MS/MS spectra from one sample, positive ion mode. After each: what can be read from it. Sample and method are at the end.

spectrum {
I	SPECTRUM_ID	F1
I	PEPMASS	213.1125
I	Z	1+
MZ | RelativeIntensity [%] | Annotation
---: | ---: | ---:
55.0178 | 32 | C3H3O+ (loss of C8H14O3)
55.0542 | 54 | C4H7+ (loss of C7H10O4)
57.0698 | 24 | C4H9+ (loss of C7H8O4)
67.0542 | 57 | C5H7+ (loss of C6H10O4)
69.0334 | 81 | C4H5O+ (loss of C7H12O3)
69.0698 | 100 | C5H9+ (loss of C6H8O4)
79.0542 | 44 | C6H7+ (loss of C5H10O4)
81.0698 | 82 | C6H9+ (loss of C5H8O4)
83.0491 | 17 | C5H7O+ (loss of C6H10O3)
91.0542 | 21 | C7H7+ (loss of C4H10O4)
93.0699 | 70 | C7H9+ (loss of C4H8O4)
95.0491 | 16 | C6H7O+ (loss of C5H10O3)
95.0855 | 35 | C7H11+ (loss of C4H6O4)
97.0285 | 18 | C5H5O2+ (loss of C6H12O2)
97.0648 | 99 | C6H9O+ (loss of C5H8O3)
105.0699 | 17 | C8H9+ (loss of C3H8O4)
107.0855 | 39 | C8H11+ (loss of C3H6O4)
109.1012 | 26 | C8H13+ (loss of C3H4O4)
121.1013 | 23 | C9H13+ (loss of C2H4O4)
143.0341 | 29 | C6H7O4+ (loss of C5H10)
149.1328 | 16 | 
213.1131 | 15 | precursor
}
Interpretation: Ion formula C11H17O4+; adduct and structure open. (p = 1.00). Elutes at 455 s.

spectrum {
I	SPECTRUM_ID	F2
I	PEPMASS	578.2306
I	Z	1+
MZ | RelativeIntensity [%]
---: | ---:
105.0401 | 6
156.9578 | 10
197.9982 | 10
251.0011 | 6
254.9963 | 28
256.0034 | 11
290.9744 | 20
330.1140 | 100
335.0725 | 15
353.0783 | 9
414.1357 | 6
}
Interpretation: Unassigned. Elutes at 463 s.

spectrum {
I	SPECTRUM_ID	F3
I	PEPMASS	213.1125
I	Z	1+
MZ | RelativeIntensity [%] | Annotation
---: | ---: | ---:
55.0178 | 31 | C3H3O+ (loss of C8H14O3)
55.0542 | 47 | C4H7+ (loss of C7H10O4)
57.0698 | 21 | C4H9+ (loss of C7H8O4)
67.0541 | 38 | C5H7+ (loss of C6H10O4)
69.0334 | 47 | C4H5O+ (loss of C7H12O3)
69.0698 | 72 | C5H9+ (loss of C6H8O4)
71.0490 | 12 | C4H7O+ (loss of C7H10O3)
79.0541 | 39 | C6H7+ (loss of C5H10O4)
81.0698 | 51 | C6H9+ (loss of C5H8O4)
83.0490 | 20 | C5H7O+ (loss of C6H10O3)
91.0541 | 17 | C7H7+ (loss of C4H10O4)
93.0698 | 42 | C7H9+ (loss of C4H8O4)
95.0854 | 31 | C7H11+ (loss of C4H6O4)
97.0284 | 19 | C5H5O2+ (loss of C6H12O2)
97.0647 | 100 | C6H9O+ (loss of C5H8O3)
99.0440 | 10 | C5H7O2+ (loss of C6H10O2)
105.0698 | 13 | C8H9+ (loss of C3H8O4)
107.0855 | 28 | C8H11+ (loss of C3H6O4)
109.1011 | 15 | C8H13+ (loss of C3H4O4)
121.1012 | 9 | C9H13+ (loss of C2H4O4)
143.0341 | 31 | C6H7O4+ (loss of C5H10)
213.1129 | 14 | precursor
}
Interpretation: Ion formula C11H17O4+; adduct and structure open. (p = 1.00). Elutes at 463 s.

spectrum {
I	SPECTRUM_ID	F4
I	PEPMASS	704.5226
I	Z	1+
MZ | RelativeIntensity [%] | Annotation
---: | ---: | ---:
81.0710 | 10 | 
83.0866 | 5 | 
95.0868 | 13 | 
97.1026 | 4 | 
109.1027 | 6 | 
121.1030 | 4 | 
135.1187 | 3 | 
294.2849 | 4 | 
563.4068 | 3 | 
563.5145 | 100 | C33H72O4P+ (loss of C5H3NO4)
}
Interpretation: Ion formula C38H75NO8P+; adduct and structure open. Likely class: Glycerophospholipids. (p = 0.91). Elutes at 462 s.

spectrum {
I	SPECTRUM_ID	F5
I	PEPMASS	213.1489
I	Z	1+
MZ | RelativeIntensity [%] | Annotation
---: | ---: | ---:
55.0178 | 24 | C3H3O+ (loss of C9H18O2)
55.0542 | 52 | C4H7+ (loss of C8H14O3)
57.0698 | 28 | C4H9+ (loss of C8H12O3)
67.0541 | 61 | C5H7+ (loss of C7H14O3)
69.0334 | 91 | C4H5O+ (loss of C8H16O2)
69.0698 | 100 | C5H9+ (loss of C7H12O3)
79.0541 | 42 | C6H7+ (loss of C6H14O3)
81.0698 | 75 | C6H9+ (loss of C6H12O3)
83.0491 | 19 | C5H7O+ (loss of C7H14O2)
83.0855 | 13 | C6H11+ (loss of C6H10O3)
91.0542 | 20 | C7H7+ (loss of C5H14O3)
93.0698 | 76 | C7H9+ (loss of C5H12O3)
95.0491 | 14 | C6H7O+ (loss of C6H14O2)
95.0855 | 31 | C7H11+ (loss of C5H10O3)
97.0648 | 74 | C6H9O+ (loss of C6H12O2)
105.0698 | 13 | C8H9+ (loss of C4H12O3)
107.0855 | 39 | C8H11+ (loss of C4H10O3)
109.1012 | 27 | C8H13+ (loss of C4H8O3)
121.1012 | 20 | C9H13+ (loss of C3H8O3)
143.0341 | 20 | 
149.1327 | 18 | C11H17+ (loss of CH2O2 + H2O)
167.1435 | 14 | C11H19O+ (loss of CH2O2)
}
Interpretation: Ion formula C12H21O3+; adduct and structure open. (p = 1.00). Elutes at 455 s.

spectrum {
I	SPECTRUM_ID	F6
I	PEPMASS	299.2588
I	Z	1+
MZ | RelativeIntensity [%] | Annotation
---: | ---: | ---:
57.0338 | 35 | C3H5O+
57.0702 | 100 | C4H9+
67.0545 | 32 | C5H7+
69.0702 | 42 | C5H9+
71.0495 | 4 | 
71.0859 | 33 | C5H11+
79.0547 | 4 | C6H7+
81.0703 | 48 | C6H9+
83.0496 | 5 | C5H7O+
83.0859 | 20 | C6H11+
85.1016 | 17 | C6H13+
93.0705 | 7 | C7H9+
95.0860 | 55 | C7H11+
97.1018 | 10 | C7H13+
107.0858 | 4 | C8H11+ (loss of C10H24O3)
109.1018 | 30 | C8H13+ (loss of C10H22O3)
121.1019 | 3 | 
123.1176 | 12 | C9H15+ (loss of C9H20O3)
137.1337 | 4 | 
299.2610 | 19 | precursor
}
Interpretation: Ion formula C18H35O3+; adduct and structure open. Likely class: Glycerolipids. (p = 1.00). Elutes at 463 s.

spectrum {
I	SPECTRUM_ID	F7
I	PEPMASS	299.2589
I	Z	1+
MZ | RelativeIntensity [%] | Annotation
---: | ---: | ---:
57.0334 | 37 | C3H5O+
57.0698 | 100 | C4H9+
67.0541 | 28 | C5H7+
69.0698 | 36 | C5H9+
71.0854 | 30 | C5H11+
81.0698 | 44 | C6H9+
83.0490 | 3 | 
83.0855 | 22 | C6H11+
84.0806 | 5 | 
85.1011 | 12 | C6H13+
89.0598 | 4 | 
93.0697 | 4 | C7H9+
95.0855 | 44 | C7H11+
97.1012 | 10 | C7H13+
109.1012 | 25 | C8H13+ (loss of C10H22O3)
111.1168 | 6 | C8H15+ (loss of C10H20O3)
123.1168 | 10 | C9H15+ (loss of C9H20O3)
137.1328 | 5 | C10H17+ (loss of C8H18O3)
243.2313 | 5 | C15H31O2+ (loss of C3H4O)
299.2595 | 21 | precursor
}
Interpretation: Ion formula C18H35O3+; adduct and structure open. Likely class: Glycerolipids. (p = 1.00). Elutes at 456 s.

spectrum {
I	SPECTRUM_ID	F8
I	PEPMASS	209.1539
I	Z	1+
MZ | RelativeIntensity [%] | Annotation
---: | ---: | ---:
55.0541 | 54 | C4H7+ (loss of C9H14O2)
57.0697 | 16 | C4H9+ (loss of C9H12O2)
67.0540 | 58 | C5H7+ (loss of C8H14O2)
69.0696 | 26 | C5H9+ (loss of C8H12O2)
79.0540 | 75 | C6H7+ (loss of C7H14O2)
81.0696 | 60 | C6H9+ (loss of C7H12O2)
91.0540 | 52 | C7H7+ (loss of C6H14O2)
93.0696 | 100 | C7H9+ (loss of C6H12O2)
95.0489 | 21 | C6H7O+ (loss of C7H14O)
95.0853 | 44 | C7H11+ (loss of C6H10O2)
105.0696 | 56 | C8H9+ (loss of C5H12O2)
107.0853 | 74 | C8H11+ (loss of C5H10O2)
109.0646 | 18 | C7H9O+ (loss of C6H12O)
109.1010 | 19 | C8H13+ (loss of C5H8O2)
113.0595 | 16 | C6H9O2+ (loss of C7H12)
119.0853 | 36 | C9H11+ (loss of C4H10O2)
121.1010 | 26 | C9H13+ (loss of C4H8O2)
131.0854 | 27 | C10H11+ (loss of C3H10O2)
133.1010 | 20 | C10H13+ (loss of C3H8O2)
135.1167 | 21 | C10H15+ (loss of C3H6O2)
147.1167 | 25 | C11H15+ (loss of C2H6O2)
209.1539 | 43 | precursor
}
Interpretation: Ion formula C13H21O2+; adduct and structure open. (p = 1.00). Elutes at 462 s.

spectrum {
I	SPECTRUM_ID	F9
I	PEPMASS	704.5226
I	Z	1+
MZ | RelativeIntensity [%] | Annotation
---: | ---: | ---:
81.0710 | 11 | 
83.0867 | 6 | 
95.0869 | 12 | 
97.1026 | 5 | 
109.1027 | 7 | 
121.1029 | 4 | 
135.1189 | 4 | 
294.2847 | 4 | 
325.2801 | 3 | 
563.4064 | 3 | 
563.5144 | 100 | C33H72O4P+ (loss of C5H3NO4)
}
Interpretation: Ion formula C38H75NO8P+; adduct and structure open. (p = 0.91). Elutes at 453 s.

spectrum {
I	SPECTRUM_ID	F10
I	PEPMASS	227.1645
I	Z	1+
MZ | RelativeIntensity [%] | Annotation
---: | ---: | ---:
55.0544 | 60 | C4H7+ (loss of C9H16O3)
57.0700 | 24 | C4H9+ (loss of C9H14O3)
67.0543 | 92 | C5H7+ (loss of C8H16O3)
69.0700 | 56 | C5H9+ (loss of C8H14O3)
79.0544 | 30 | C6H7+ (loss of C7H16O3)
81.0700 | 78 | C6H9+ (loss of C7H14O3)
83.0493 | 10 | C5H7O+ (loss of C8H16O2)
83.0856 | 11 | C6H11+ (loss of C7H12O3)
91.0544 | 11 | C7H7+ (loss of C6H16O3)
93.0700 | 38 | C7H9+ (loss of C6H14O3)
95.0857 | 100 | C7H11+ (loss of C6H12O3)
99.0442 | 13 | C5H7O2+ (loss of C8H16O)
105.0700 | 14 | C8H9+ (loss of C5H14O3)
107.0857 | 34 | C8H11+ (loss of C5H12O3)
109.1013 | 35 | C8H13+ (loss of C5H10O3)
121.1014 | 11 | C9H13+ (loss of C4H10O3)
141.0912 | 15 | C8H13O2+ (loss of C5H10O)
147.1171 | 11 | C11H15+ (loss of C2H8O3)
155.1069 | 11 | C9H15O2+ (loss of C4H8O)
157.0862 | 11 | C8H13O3+ (loss of C5H10)
171.1019 | 21 | C9H15O3+ (loss of C4H8)
209.1541 | 30 | C13H21O2+ (loss of H2O)
}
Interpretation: Ion C13H23O3+, likely [M+H]+ of C13H22O3; structure open. (p = 0.86). Elutes at 462 s.

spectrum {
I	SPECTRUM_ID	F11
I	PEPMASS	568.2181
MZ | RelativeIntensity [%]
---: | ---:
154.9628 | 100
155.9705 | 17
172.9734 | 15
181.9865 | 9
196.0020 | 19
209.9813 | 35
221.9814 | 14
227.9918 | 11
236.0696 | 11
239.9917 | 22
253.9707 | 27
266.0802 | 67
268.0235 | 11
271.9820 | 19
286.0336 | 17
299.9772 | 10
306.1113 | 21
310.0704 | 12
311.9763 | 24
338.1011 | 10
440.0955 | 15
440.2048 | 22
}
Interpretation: No confident match or formula. Elutes at 466 s.

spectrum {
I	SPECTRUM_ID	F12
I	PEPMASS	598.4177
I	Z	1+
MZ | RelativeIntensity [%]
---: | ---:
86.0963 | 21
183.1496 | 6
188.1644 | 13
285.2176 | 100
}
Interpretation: Unknown. Elutes at 459 s.

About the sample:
Species: Streptomyces coelicolor
Acquired on: Orbitrap ID-X
Study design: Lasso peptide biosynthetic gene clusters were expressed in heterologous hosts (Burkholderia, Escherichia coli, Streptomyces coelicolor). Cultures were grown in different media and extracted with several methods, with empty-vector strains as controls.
Extract: butanol
Method: Orbitrap ID-X LC-MS/MS
Project: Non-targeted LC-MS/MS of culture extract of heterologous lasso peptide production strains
